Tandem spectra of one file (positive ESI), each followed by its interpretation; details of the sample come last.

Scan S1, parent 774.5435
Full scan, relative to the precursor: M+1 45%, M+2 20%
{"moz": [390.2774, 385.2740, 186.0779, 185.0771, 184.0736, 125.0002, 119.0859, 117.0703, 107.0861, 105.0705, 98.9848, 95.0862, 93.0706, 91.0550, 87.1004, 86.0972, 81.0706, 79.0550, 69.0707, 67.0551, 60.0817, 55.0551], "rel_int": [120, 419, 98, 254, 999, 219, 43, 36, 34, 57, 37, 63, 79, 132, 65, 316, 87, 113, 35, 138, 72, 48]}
Composition C45H77NO7P+; not identified further. Confidence 0.98. Eluted at 326 s. Collision energy 40.
Peaks:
  385.2740 C18H42O6P+
  184.0736 C5H15NO4P+
  125.0002 C2H6O4P+
  119.0859 C9H11+
  105.0705 C8H9+
  95.0862 C7H11+
  93.0706 C7H9+
  91.0550 C7H7+
  86.0972 C5H12N+
  81.0706 C6H9+
  79.0550 C6H7+
  67.0551 C5H7+
  60.0817 C3H10N+
  55.0551 C4H7+

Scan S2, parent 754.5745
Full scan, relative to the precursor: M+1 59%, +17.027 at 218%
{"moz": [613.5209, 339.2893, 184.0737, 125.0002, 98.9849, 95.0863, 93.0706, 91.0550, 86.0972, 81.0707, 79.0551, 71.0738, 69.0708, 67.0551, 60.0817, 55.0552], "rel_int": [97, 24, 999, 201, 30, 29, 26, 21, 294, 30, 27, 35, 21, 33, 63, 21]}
Best ion formula, uncertain: C43H81NO7P+. Confidence 0.70. Eluted at 327 s. Collision energy 40.
Peaks:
  613.5209 C40H69O4+ (C3H12NO3P lost)
  184.0737 C5H15NO4P+
  125.0002 C2H6O4P+
  86.0972 C5H12N+
  60.0817 C3H10N+

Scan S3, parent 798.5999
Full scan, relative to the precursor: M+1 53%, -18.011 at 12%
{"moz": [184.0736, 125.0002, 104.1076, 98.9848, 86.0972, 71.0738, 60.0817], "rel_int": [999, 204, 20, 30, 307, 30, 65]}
Composition C45H85NO8P+; not identified further. Confidence 0.99. Eluted at 329 s. Collision energy 40.
Peaks:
  184.0736 C5H15NO4P+
  125.0002 C2H6O4P+
  86.0972 C5H12N+
  60.0817 C3H10N+

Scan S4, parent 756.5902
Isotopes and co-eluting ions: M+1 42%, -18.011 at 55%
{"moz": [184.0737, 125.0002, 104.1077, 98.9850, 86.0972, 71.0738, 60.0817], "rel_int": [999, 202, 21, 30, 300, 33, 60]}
Composition C43H83NO7P+; not identified further. Confidence 0.99. Eluted at 334 s. Collision energy 40.
Peaks:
  184.0737 C5H15NO4P+
  125.0002 C2H6O4P+
  86.0972 C5H12N+
  60.0817 C3H10N+

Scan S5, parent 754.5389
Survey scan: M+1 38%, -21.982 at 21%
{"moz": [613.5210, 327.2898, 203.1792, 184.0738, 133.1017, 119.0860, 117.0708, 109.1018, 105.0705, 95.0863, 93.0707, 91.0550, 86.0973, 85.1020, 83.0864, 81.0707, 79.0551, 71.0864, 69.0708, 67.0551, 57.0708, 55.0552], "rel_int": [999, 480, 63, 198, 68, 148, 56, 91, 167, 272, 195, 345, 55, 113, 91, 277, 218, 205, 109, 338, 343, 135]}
Composition C42H77NO8P+; not identified further. Confidence 1.00. Eluted at 335 s. Collision energy 40.
Peaks:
  613.5210 C40H69O4+ (C2H8NO4P lost)
  184.0738 C5H15NO4P+
  133.1017 C10H13+
  119.0860 C9H11+
  117.0708 C9H9+
  109.1018 C8H13+
  105.0705 C8H9+
  95.0863 C7H11+
  93.0707 C7H9+
  91.0550 C7H7+
  86.0973 C5H12N+
  85.1020 C6H13+
  83.0864 C6H11+
  81.0707 C6H9+
  79.0551 C6H7+
  71.0864 C5H11+
  69.0708 C5H9+
  67.0551 C5H7+
  57.0708 C4H9+
  55.0552 C4H7+

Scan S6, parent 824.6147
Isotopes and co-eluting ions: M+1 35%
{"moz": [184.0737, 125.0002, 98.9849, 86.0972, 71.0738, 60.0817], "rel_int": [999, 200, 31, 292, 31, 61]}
Composition C47H87NO8P+; not identified further. Class: Glycerophospholipids. Confidence 0.99. Eluted at 345 s. Collision energy 40.
Peaks:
  184.0737 C5H15NO4P+
  125.0002 C2H6O4P+
  86.0972 C5H12N+
  60.0817 C3H10N+

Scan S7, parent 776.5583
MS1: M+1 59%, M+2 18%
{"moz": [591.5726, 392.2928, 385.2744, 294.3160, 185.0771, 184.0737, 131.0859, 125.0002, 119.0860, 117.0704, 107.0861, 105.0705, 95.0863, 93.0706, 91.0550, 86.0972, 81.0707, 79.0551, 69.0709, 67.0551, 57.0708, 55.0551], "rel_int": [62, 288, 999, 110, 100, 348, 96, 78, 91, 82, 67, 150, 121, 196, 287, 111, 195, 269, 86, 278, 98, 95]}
Composition C45H79NO7P+; not identified further. Confidence 1.00. Eluted at 362 s. Collision energy 40.
Peaks:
  385.2744 C18H42O6P+
  184.0737 C5H15NO4P+
  131.0859 C10H11+
  125.0002 C2H6O4P+
  119.0860 C9H11+
  117.0704 C9H9+
  107.0861 C8H11+
  105.0705 C8H9+
  95.0863 C7H11+
  93.0706 C7H9+
  91.0550 C7H7+
  86.0972 C5H12N+
  81.0707 C6H9+
  79.0551 C6H7+
  69.0709 C5H9+
  67.0551 C5H7+
  57.0708 C4H9+
  55.0551 C4H7+

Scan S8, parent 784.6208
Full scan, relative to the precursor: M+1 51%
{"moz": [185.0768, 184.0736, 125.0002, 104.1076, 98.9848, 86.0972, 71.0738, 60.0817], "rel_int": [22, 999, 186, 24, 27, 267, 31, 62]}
Composition C45H87NO7P+; not identified further. Confidence 0.94. Eluted at 367 s. Collision energy 40.
Peaks:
  184.0736 C5H15NO4P+
  125.0002 C2H6O4P+
  86.0972 C5H12N+
  60.0817 C3H10N+

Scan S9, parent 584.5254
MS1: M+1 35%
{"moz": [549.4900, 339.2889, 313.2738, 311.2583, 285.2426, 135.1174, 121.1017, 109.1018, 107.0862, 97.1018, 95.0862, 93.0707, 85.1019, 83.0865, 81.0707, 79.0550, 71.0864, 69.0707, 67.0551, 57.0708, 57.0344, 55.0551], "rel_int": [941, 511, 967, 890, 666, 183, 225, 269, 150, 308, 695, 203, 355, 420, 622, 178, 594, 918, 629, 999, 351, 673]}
Level 3: DG 32:1 | C35H66O5 | [M+NH4]+. Eluted at 381 s. Collision energy 40.
Peaks:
  549.4900 C35H65O4+ (H2O + NH3 lost)
  135.1174 C10H15+
  121.1017 C9H13+
  109.1018 C8H13+
  107.0862 C8H11+
  97.1018 C7H13+
  95.0862 C7H11+
  93.0707 C7H9+
  85.1019 C6H13+
  83.0865 C6H11+
  81.0707 C6H9+
  79.0550 C6H7+
  71.0864 C5H11+
  69.0707 C5H9+
  67.0551 C5H7+
  57.0708 C4H9+
  57.0344 C3H5O+
  55.0551 C4H7+

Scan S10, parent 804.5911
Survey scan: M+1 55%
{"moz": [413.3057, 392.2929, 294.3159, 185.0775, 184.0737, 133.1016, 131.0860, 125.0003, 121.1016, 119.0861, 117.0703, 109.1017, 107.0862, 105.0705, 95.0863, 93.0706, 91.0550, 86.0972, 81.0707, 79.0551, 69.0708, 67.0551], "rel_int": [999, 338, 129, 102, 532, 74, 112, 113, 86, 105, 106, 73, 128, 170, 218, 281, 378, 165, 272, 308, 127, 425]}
Composition C47H83NO7P+; not identified further. Class: Glycerophospholipids. Confidence 0.95. Eluted at 385 s. Collision energy 40.
Peaks:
  413.3057 C20H46O6P+
  184.0737 C5H15NO4P+
  133.1016 C10H13+
  131.0860 C10H11+
  125.0003 C2H6O4P+
  121.1016 C9H13+
  119.0861 C9H11+
  117.0703 C9H9+
  109.1017 C8H13+
  107.0862 C8H11+
  105.0705 C8H9+
  95.0863 C7H11+
  93.0706 C7H9+
  91.0550 C7H7+
  86.0972 C5H12N+
  81.0707 C6H9+
  79.0551 C6H7+
  69.0708 C5H9+
  67.0551 C5H7+

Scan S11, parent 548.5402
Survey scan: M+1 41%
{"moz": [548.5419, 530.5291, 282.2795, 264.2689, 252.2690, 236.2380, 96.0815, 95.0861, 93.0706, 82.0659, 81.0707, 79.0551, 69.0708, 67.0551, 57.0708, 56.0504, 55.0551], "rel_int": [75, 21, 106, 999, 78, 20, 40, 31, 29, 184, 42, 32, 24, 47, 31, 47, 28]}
ceramide; Cer 18:1;O2/18:0; C36H71NO3; [M+H-H2O]+. Eluted at 387 s. Collision energy 40.
Peaks:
  548.5419 C36H70NO2+ (precursor)
  96.0815 C6H10N+
  82.0659 C5H8N+
  81.0707 C6H9+
  67.0551 C5H7+
  56.0504 C3H6N+

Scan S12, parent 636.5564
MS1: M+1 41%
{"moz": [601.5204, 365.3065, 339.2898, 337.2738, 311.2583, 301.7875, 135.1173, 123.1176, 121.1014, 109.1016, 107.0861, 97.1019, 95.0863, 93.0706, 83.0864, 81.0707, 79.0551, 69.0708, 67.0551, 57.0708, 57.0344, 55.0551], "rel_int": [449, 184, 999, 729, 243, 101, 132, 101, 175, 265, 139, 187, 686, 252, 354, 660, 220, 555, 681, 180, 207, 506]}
Level 3: DG 18:1_18:2 | C39H70O5 | [M+NH4]+. Double-bond positions are not determined. Eluted at 396 s. Collision energy 40.
Peaks:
  365.3065 C23H41O3+
  135.1173 C10H15+
  123.1176 C9H15+
  121.1014 C9H13+
  109.1016 C8H13+
  107.0861 C8H11+
  97.1019 C7H13+
  95.0863 C7H11+
  93.0706 C7H9+
  83.0864 C6H11+
  81.0707 C6H9+
  79.0551 C6H7+
  69.0708 C5H9+
  67.0551 C5H7+
  57.0708 C4H9+
  57.0344 C3H5O+
  55.0551 C4H7+

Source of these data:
Organism: Homo sapiens; Rickettsia parkeri
Instrument: Thermo Q Exactive HF hybrid Orbitrap
Sample: treatment: Rickettsia parkeri infection; time: 4 days; material: A549 cells; strain: A549
Dataset: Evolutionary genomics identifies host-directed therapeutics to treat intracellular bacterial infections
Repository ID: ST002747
